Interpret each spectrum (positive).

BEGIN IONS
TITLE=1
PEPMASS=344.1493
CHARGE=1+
105.034 10 C7H5O+
139.040 5
163.075 90 C10H11O2+
164.082 5
179.083 5
211.076 26
212.078 7
273.084 8
274.095 5
281.115 5
285.108 8
309.110 6
327.124 5
344.150 100 C19H22NO5+ precursor
END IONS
Ion formula C19H22NO5+; adduct and structure open. tR 102 s.

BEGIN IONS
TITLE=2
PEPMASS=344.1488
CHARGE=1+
105.032 12 C7H5O+
163.074 63 C10H11O2+
164.078 6
165.067 4
183.081 4 C13H11O+
202.077 4
211.075 44 C14H11O2+
212.078 6
245.092 4
263.107 6 C18H15O2+ loss of CH7NO3
273.092 5 C19H13O2+ loss of H9NO3
285.119 7
291.104 8
344.148 100 C19H22NO5+ precursor
END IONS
Ion formula C19H22NO5+; adduct and structure open. tR 103 s.

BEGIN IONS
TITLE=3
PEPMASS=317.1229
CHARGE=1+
105.033 7 C7H5O+
149.059 100 C9H9O2+
150.060 10
152.045 4
167.070 6 C9H11O3+
182.059 4
194.062 6
197.081 10 C10H13O4+
198.080 4
209.078 14
227.088 3
251.097 5
263.094 5
281.103 9 C14H17O6+ loss of 2 H2O
END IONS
Ion formula C14H21O8+; adduct and structure open. May be an in-source fragment. tR 122 s.

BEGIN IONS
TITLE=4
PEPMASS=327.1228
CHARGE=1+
179.082 10
182.071 11
197.097 9
203.090 9
211.077 10
225.091 100 C15H13O2+
226.086 14
239.107 27 C16H15O2+ loss of C3H4O3
245.097 9 C18H13O+ loss of CH6O4
247.076 8 C17H11O2+ loss of C2H8O3
249.087 17
250.096 12
309.119 11
327.123 27 C19H19O5+ precursor
END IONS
Ion formula C19H19O5+; adduct and structure open. tR 139 s.

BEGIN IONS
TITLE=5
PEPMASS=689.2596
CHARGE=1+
211.075 100 C14H11O2+
212.078 15
225.091 34 C15H13O2+
245.096 7 C18H13O+
253.085 7 C16H13O3+
263.106 18 C18H15O2+
273.091 9 C19H13O2+
291.101 31 C19H15O3+
309.112 80 C19H17O4+
310.114 17
327.122 37 C19H19O5+
328.125 8
345.133 88 C19H21O6+
346.136 19
END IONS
Ion formula C38H41O12+; adduct and structure open. tR 152 s.

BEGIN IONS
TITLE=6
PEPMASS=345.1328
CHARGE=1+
165.070 7 C13H9+
183.079 9 C13H11O+
202.077 6
211.075 100 C14H11O2+
212.078 14
225.090 41 C15H13O2+
245.095 9 C18H13O+
249.089 6 C17H13O2+ loss of C2H8O4
253.085 6 C16H13O3+ loss of C3H8O3
263.106 19 C18H15O2+ loss of CH6O4
273.091 9 C19H13O2+ loss of H8O4
291.101 21 C19H15O3+ loss of 3 H2O
309.112 35 C19H17O4+ loss of 2 H2O
310.114 8
END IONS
Ion formula C19H21O6+; adduct and structure open. tR 152 s.

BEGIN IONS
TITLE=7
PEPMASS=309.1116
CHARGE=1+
155.086 7 C12H11+
165.070 9 C13H9+
183.079 12 C13H11O+
202.076 11
211.075 100 C14H11O2+ loss of C5H6O2
212.077 8
223.076 7 C15H11O2+ loss of C4H6O2
225.090 20 C15H13O2+ loss of C4H4O2
245.097 17 C18H13O+ loss of CH2O2 + H2O
249.089 11
263.107 35 C18H15O2+ loss of CH2O2
273.090 7 C19H13O2+ loss of 2 H2O
291.100 38 C19H15O3+ loss of H2O
309.112 33 C19H17O4+ precursor
END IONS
Ion formula C19H17O4+; adduct and structure open. tR 152 s.

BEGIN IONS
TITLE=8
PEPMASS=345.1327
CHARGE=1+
165.069 5 C13H9+
183.080 9 C13H11O+
211.075 100 C14H11O2+
212.078 16
225.091 39 C15H13O2+
226.093 6
245.095 10 C18H13O+
249.089 5
253.085 6 C16H13O3+ loss of C3H8O3
263.106 18 C18H15O2+ loss of CH6O4
273.091 9 C19H13O2+ loss of H8O4
291.101 20 C19H15O3+ loss of 3 H2O
309.112 33 C19H17O4+ loss of 2 H2O
310.116 7
END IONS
Ion C19H21O6+, likely [M+H]+ of C19H20O6; structure open. tR 153 s.
Chance of each structure for C19H20O6 [M+H]+: carpinontriol B, O=C1CCc2ccc(O)c(c2)-c2cc(ccc2O)CC(O)C(O)C1O: 13%; Carpinontriol A, O=C1CC(O)C(O)Cc2ccc(O)c(c2)-c2cc(ccc2O)CC1O: 11%; O=C1CC(O)Cc2ccc(O)c(c2)-c2cc(ccc2O)CC(O)C1O: 4%; other: 72%

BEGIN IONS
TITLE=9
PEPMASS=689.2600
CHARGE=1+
211.075 92 C14H11O2+
212.078 14
225.091 35 C15H13O2+
253.086 7 C16H13O3+
263.106 15 C18H15O2+
273.089 9 C19H13O2+
291.101 30 C19H15O3+
292.105 7
309.112 90 C19H17O4+
310.115 18
327.122 41 C19H19O5+
328.125 7
345.133 100 C19H21O6+
346.136 21
END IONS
Ion formula C38H41O12+; adduct and structure open. tR 154 s.

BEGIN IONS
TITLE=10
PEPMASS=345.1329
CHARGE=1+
165.070 7 C13H9+
183.079 9 C13H11O+
207.081 5 C15H11O+
211.075 100 C14H11O2+
212.079 12
225.090 38 C15H13O2+
245.095 10 C18H13O+
249.091 6 C17H13O2+ loss of C2H8O4
253.085 7 C16H13O3+ loss of C3H8O3
263.106 16 C18H15O2+ loss of CH6O4
273.091 8 C19H13O2+ loss of H8O4
291.101 22 C19H15O3+ loss of 3 H2O
309.112 37 C19H17O4+ loss of 2 H2O
310.114 7
END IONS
Ion C19H21O6+, likely [M+H]+ of C19H20O6; structure open. tR 154 s.
Chance of each structure for C19H20O6 [M+H]+: carpinontriol B, O=C1CCc2ccc(O)c(c2)-c2cc(ccc2O)CC(O)C(O)C1O: 13%; Carpinontriol A, O=C1CC(O)C(O)Cc2ccc(O)c(c2)-c2cc(ccc2O)CC1O: 11%; O=C1CC(O)Cc2ccc(O)c(c2)-c2cc(ccc2O)CC(O)C1O: 4%; other: 72%

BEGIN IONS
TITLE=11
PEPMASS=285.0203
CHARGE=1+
92.049 15 C6H6N+
108.043 14
109.048 2
110.062 2
130.019 4
156.011 100 C6H6NO2S+
157.011 3
158.008 3
285.020 50 C10H10ClN4O2S+ precursor
END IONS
Neutral formula C10H9ClN4O2S ([M+H]+); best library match Sulfachloropyridazine, SMILES Nc1ccc(S(=O)(=O)Nc2ccc(Cl)nn2)cc1. The isomer Sulfaclozine (Nc1ccc(S(=O)(=O)Nc2cncc(Cl)n2)cc1) fits about as well. Compound class: Benzene and substituted derivatives. tR 154 s.

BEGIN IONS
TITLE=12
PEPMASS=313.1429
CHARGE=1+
105.033 4
116.063 4
117.070 5 C9H9+
135.044 22 C8H7O2+
149.059 29 C9H9O2+
225.091 100 C15H13O2+ loss of C4H8O2
226.095 16
239.108 8 C16H15O2+ loss of C3H6O2
251.107 29 C17H15O2+ loss of C2H6O2
267.142 3
269.117 7 C17H17O3+ loss of C2H4O
277.121 5 C19H17O2+ loss of 2 H2O
295.133 15 C19H19O3+ loss of H2O
313.142 31 C19H21O4+ precursor
END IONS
Ion formula C19H21O4+; adduct and structure open. tR 156 s.

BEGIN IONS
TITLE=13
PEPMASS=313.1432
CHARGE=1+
105.035 5
135.043 15 C8H7O2+
149.060 90 C9H9O2+
225.091 100 C15H13O2+ loss of C4H8O2
226.094 17
227.105 4
239.106 14 C16H15O2+ loss of C3H6O2
251.106 41 C17H15O2+ loss of C2H6O2
252.112 5
253.120 5
269.114 6
295.132 28 C19H19O3+ loss of H2O
296.135 5
313.143 40 C19H21O4+ precursor
END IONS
Ion formula C19H21O4+; adduct and structure open. tR 157 s.
Chance of each structure for C19H20O4 [M+H]+: O=C1CCc2ccc(cc2)Oc2cc(ccc2O)CCC(O)C1: 11%; other: 89%

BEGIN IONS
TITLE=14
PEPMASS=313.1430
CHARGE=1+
149.059 77 C9H9O2+
202.075 17
211.075 59 C14H11O2+
221.096 17 C16H13O+ loss of C3H8O3
225.090 41 C15H13O2+ loss of C4H8O2
236.083 18 C16H12O2+•
237.090 43 C16H13O2+ loss of C3H8O2
249.090 35 C17H13O2+ loss of C2H8O2
251.105 21 C17H15O2+ loss of C2H6O2
259.110 40 C19H15O+ loss of 3 H2O
277.121 100 C19H17O2+ loss of 2 H2O
278.125 19
295.132 49 C19H19O3+ loss of H2O
313.144 43 C19H21O4+ precursor
END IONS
Ion formula C19H21O4+; adduct and structure open. tR 164 s.

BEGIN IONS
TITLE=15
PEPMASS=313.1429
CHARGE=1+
149.059 26 C9H9O2+
211.075 29 C14H11O2+
221.097 10 C16H13O+ loss of C3H8O3
225.088 10
236.083 9
237.091 41 C16H13O2+ loss of C3H8O2
249.090 18 C17H13O2+ loss of C2H8O2
251.106 13 C17H15O2+ loss of C2H6O2
253.121 12 C17H17O2+ loss of C2H4O2
259.112 20 C19H15O+ loss of 3 H2O
277.122 100 C19H17O2+ loss of 2 H2O
278.124 16
295.131 36 C19H19O3+ loss of H2O
313.144 39 C19H21O4+ precursor
END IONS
Ion formula C19H21O4+; adduct and structure open. tR 165 s.

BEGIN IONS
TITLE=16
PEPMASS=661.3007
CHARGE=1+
211.075 25 C14H11O2+
237.090 23 C16H13O2+
249.092 11 C17H13O2+
251.106 8 C17H15O2+
253.085 18 C16H13O3+
253.124 10
259.111 14 C19H15O+
277.122 74 C19H17O2+
278.125 15
295.132 53 C19H19O3+
296.136 10
313.142 100 C19H21O4+
314.146 19
331.154 28 C19H23O5+
END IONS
Ion formula C38H45O10+; adduct and structure open. tR 165 s.

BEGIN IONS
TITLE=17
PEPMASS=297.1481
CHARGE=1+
107.049 29 C7H7O+
131.049 28 C9H7O+
132.056 25 C9H8O+•
133.065 88 C9H9O+
134.067 9
177.090 22 C11H13O2+
191.107 10 C12H15O2+
199.074 26 C13H11O2+ loss of C6H10O
211.075 32 C14H11O2+ loss of C5H10O
237.090 27 C16H13O2+ loss of C3H8O
253.121 9 C17H17O2+ loss of C2H4O
279.137 100 C19H19O2+ loss of H2O
280.142 22
297.149 47 C19H21O3+ precursor
END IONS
Ion formula C19H21O3+; adduct and structure open. tR 166 s.

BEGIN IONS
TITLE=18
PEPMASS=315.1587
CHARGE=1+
133.063 12
149.059 100 C9H9O2+
211.075 26 C14H11O2+
212.076 6
225.092 16 C15H13O2+ loss of C4H10O2
237.090 13 C16H13O2+ loss of C3H10O2
253.122 7 C17H17O2+ loss of C2H6O2
277.122 16
279.138 18 C19H19O2+ loss of 2 H2O
280.143 7
295.134 6
297.151 8
313.149 7
315.156 7
END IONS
Ion formula C19H23O4+; adduct and structure open. tR 168 s.

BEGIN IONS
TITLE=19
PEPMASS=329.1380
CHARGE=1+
197.057 21
199.073 35
223.075 57 C15H11O2+
225.055 24 C14H9O3+
225.088 39
227.073 22
241.086 100 C15H13O3+ loss of C4H8O2
253.087 23 C16H13O3+ loss of C3H8O2
255.101 26 C16H15O3+ loss of C3H6O2
267.101 53 C17H15O3+ loss of C2H6O2
285.112 36 C17H17O4+ loss of C2H4O
293.116 55 C19H17O3+ loss of 2 H2O
311.128 97 C19H19O4+ loss of H2O
329.137 65 C19H21O5+ precursor
END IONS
Ion C19H21O5+, likely [M+H]+ of C19H20O5; structure open. tR 172 s.

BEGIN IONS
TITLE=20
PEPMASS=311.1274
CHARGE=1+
165.070 12 C13H9+
199.075 9 C13H11O2+
209.095 8 C15H13O+
211.074 26 C14H11O2+
219.081 19 C16H11O+ loss of C3H8O3
225.091 12 C15H13O2+ loss of C4H6O2
237.091 100 C16H13O2+ loss of C3H6O2
238.092 18
241.085 11 C15H13O3+ loss of C4H6O
249.090 10 C17H13O2+ loss of C2H6O2
265.121 7 C18H17O2+ loss of CH2O2
275.107 17 C19H15O2+ loss of 2 H2O
293.116 26 C19H17O3+ loss of H2O
311.127 99 C19H19O4+ precursor
END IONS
Ion formula C19H19O4+; adduct and structure open. tR 173 s.

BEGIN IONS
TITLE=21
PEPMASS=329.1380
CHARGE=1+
165.069 10 C13H9+
191.085 9 C15H11+
199.075 11 C13H11O2+
211.075 33 C14H11O2+
219.080 21 C16H11O+
223.076 9 C15H11O2+
237.091 86 C16H13O2+ loss of C3H8O3
238.095 17
241.086 23 C15H13O3+ loss of C4H8O2
249.090 9 C17H13O2+ loss of C2H8O3
275.107 26 C19H15O2+ loss of 3 H2O
293.117 28 C19H17O3+ loss of 2 H2O
311.128 100 C19H19O4+ loss of H2O
312.131 24
END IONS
Ion formula C19H21O5+; adduct and structure open. tR 174 s.

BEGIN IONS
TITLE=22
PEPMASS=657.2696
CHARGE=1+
211.075 17 C14H11O2+
219.079 6 C16H11O+
237.091 39 C16H13O2+
238.094 7
241.086 11 C15H13O3+
249.090 5 C17H13O2+
275.106 12 C19H15O2+
291.101 6 C19H15O3+
293.116 14 C19H17O3+
309.111 8 C19H17O4+
311.127 100 C19H19O4+
312.130 18
329.138 37 C19H21O5+
330.141 8
END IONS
Ion formula C38H41O10+; adduct and structure open. tR 174 s.

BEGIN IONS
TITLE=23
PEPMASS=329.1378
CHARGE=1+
165.069 18 C13H9+
199.075 21 C13H11O2+
211.075 87 C14H11O2+
219.080 22 C16H11O+
237.090 82 C16H13O2+ loss of C3H8O3
241.086 27 C15H13O3+ loss of C4H8O2
245.095 16 C18H13O+ loss of CH8O4
263.106 20 C18H15O2+ loss of CH6O3
275.106 22 C19H15O2+ loss of 3 H2O
291.101 62
293.117 27 C19H17O3+ loss of 2 H2O
309.112 46
311.127 100 C19H19O4+ loss of H2O
312.131 22
END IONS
Ion C19H21O5+, likely [M+H]+ of C19H20O5; structure open. tR 174 s.

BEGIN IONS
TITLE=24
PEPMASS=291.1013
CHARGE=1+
192.090 6
202.078 15 C16H10+•
215.084 10
217.098 6
231.080 7 C17H11O+ loss of C2H4O2
235.112 7 C17H15O+ loss of C2O2
244.087 10 C18H12O+•
245.095 29 C18H13O+ loss of CH2O2
246.098 6
263.107 43 C18H15O2+ loss of CO
264.109 6
273.091 9 C19H13O2+ loss of H2O
275.106 8
291.101 100 C19H15O3+ precursor
END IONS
Ion formula C19H15O3+; adduct and structure open. tR 175 s.

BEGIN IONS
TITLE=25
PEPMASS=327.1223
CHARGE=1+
183.080 13 C13H11O+
199.075 19 C13H11O2+
211.075 100 C14H11O2+
212.079 13
219.080 10 C16H11O+
237.090 20 C16H13O2+ loss of C3H6O3
245.095 18 C18H13O+ loss of CH6O4
263.106 29 C18H15O2+ loss of CH2O2 + H2O
281.117 13 C18H17O3+ loss of CH2O2
291.101 81 C19H15O3+ loss of 2 H2O
292.105 16
309.111 67 C19H17O4+ loss of H2O
310.115 15
311.127 24
END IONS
Ion formula C19H19O5+; adduct and structure open. tR 175 s.

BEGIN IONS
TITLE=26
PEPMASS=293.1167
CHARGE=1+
202.078 5
228.090 5
229.098 16
231.080 4
239.086 7 C19H11+ loss of 3 H2O
247.109 6
250.097 12 C17H14O2+•
257.096 17 C19H13O+ loss of 2 H2O
258.098 4
260.082 5
265.120 6
275.106 100 C19H15O2+ loss of H2O
276.109 23
293.116 62 C19H17O3+ precursor
END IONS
Ion formula C19H17O3+; adduct and structure open. tR 181 s.

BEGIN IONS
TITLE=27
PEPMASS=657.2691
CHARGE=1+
211.074 49 C14H11O2+
212.077 8
250.098 8
253.086 7 C16H13O3+
257.096 11 C19H13O+
275.106 94 C19H15O2+
276.110 22
293.116 100 C19H17O3+
294.120 15
309.112 6 C19H17O4+
311.127 52 C19H19O4+
312.130 11
329.138 30 C19H21O5+
330.144 8
END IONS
Ion formula C38H41O10+; adduct and structure open. Another ion of the same compound would help confirm this. tR 181 s.

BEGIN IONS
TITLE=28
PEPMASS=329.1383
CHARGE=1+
165.069 6 C13H9+
168.057 3
181.065 3
183.080 12 C13H11O+
211.075 100 C14H11O2+
212.078 14
225.090 13 C15H13O2+
251.105 8 C17H15O2+ loss of C2H6O3
253.085 20 C16H13O3+ loss of C3H8O2
269.116 5 C17H17O3+ loss of C2H4O2
275.106 8 C19H15O2+ loss of 3 H2O
293.117 8 C19H17O3+ loss of 2 H2O
311.127 29 C19H19O4+ loss of H2O
312.131 6
END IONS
Ion formula C19H21O5+; adduct and structure open. tR 182 s.

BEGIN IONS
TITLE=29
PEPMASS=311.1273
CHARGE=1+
155.084 6 C12H11+
165.070 7 C13H9+
168.056 4
181.065 3
183.080 11 C13H11O+
211.075 100 C14H11O2+
212.078 11
225.090 11 C15H13O2+ loss of C4H6O2
251.106 5 C17H15O2+ loss of C2H4O2
253.086 23 C16H13O3+ loss of C3H6O
254.089 4
269.117 5 C17H17O3+ loss of C2H2O
293.116 3
311.127 26 C19H19O4+ precursor
END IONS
Ion formula C19H19O4+; adduct and structure open. tR 182 s.

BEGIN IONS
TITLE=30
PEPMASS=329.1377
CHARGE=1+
155.085 5 C12H11+
165.069 7 C13H9+
183.080 12 C13H11O+
211.075 100 C14H11O2+
212.078 13
225.091 14 C15H13O2+
233.095 4
251.105 9 C17H15O2+ loss of C2H6O3
253.085 18 C16H13O3+ loss of C3H8O2
269.117 5 C17H17O3+ loss of C2H4O2
275.105 5
293.117 7 C19H17O3+ loss of 2 H2O
311.127 26 C19H19O4+ loss of H2O
312.129 5
END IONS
Ion formula C19H21O5+; adduct and structure open. tR 183 s.

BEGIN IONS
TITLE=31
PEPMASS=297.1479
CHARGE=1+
183.079 8
199.075 8 C13H11O2+ loss of C6H10O
211.075 29 C14H11O2+ loss of C5H10O
219.080 13 C16H11O+ loss of C3H10O2
223.075 15 C15H11O2+ loss of C4H10O
223.112 11 C16H15O+ loss of C3H6O2
233.095 7 C17H13O+ loss of C2H8O2
237.091 51 C16H13O2+ loss of C3H8O
238.095 12
251.106 7 C17H15O2+ loss of C2H6O
261.127 29 C19H17O+ loss of 2 H2O
279.137 100 C19H19O2+ loss of H2O
280.141 22
297.148 36 C19H21O3+ precursor
END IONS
Ion formula C19H21O3+; adduct and structure open. tR 183 s.

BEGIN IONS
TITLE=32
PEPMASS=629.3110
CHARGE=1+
199.075 4
211.075 14 C14H11O2+
219.080 4 C16H11O+
223.075 8 C15H11O2+
223.112 3
237.090 22 C16H13O2+
238.095 5
251.106 6 C17H15O2+
261.127 12 C19H17O+
279.137 67 C19H19O2+
280.141 14
297.148 100 C19H21O3+
298.151 21
315.158 7 C19H23O4+
END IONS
Ion formula C38H45O8+; adduct and structure open. tR 183 s.

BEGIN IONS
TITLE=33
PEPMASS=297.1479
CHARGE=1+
165.070 9 C13H9+
183.079 9 C13H11O+
191.084 9 C15H11+
211.075 34 C14H11O2+ loss of C5H10O
219.080 15 C16H11O+ loss of C3H10O2
223.075 17 C15H11O2+ loss of C4H10O
223.111 9 C16H15O+ loss of C3H6O2
233.095 10 C17H13O+ loss of C2H8O2
237.090 56 C16H13O2+ loss of C3H8O
238.095 13
261.127 27 C19H17O+ loss of 2 H2O
279.137 100 C19H19O2+ loss of H2O
280.141 22
297.148 39 C19H21O3+ precursor
END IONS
Ion formula C19H21O3+; adduct and structure open. tR 183 s.

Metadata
Sample origin: Homo sapiens
Mass spectrometer: maXis
Material: feces
Project: Danone fermentation study
MassIVE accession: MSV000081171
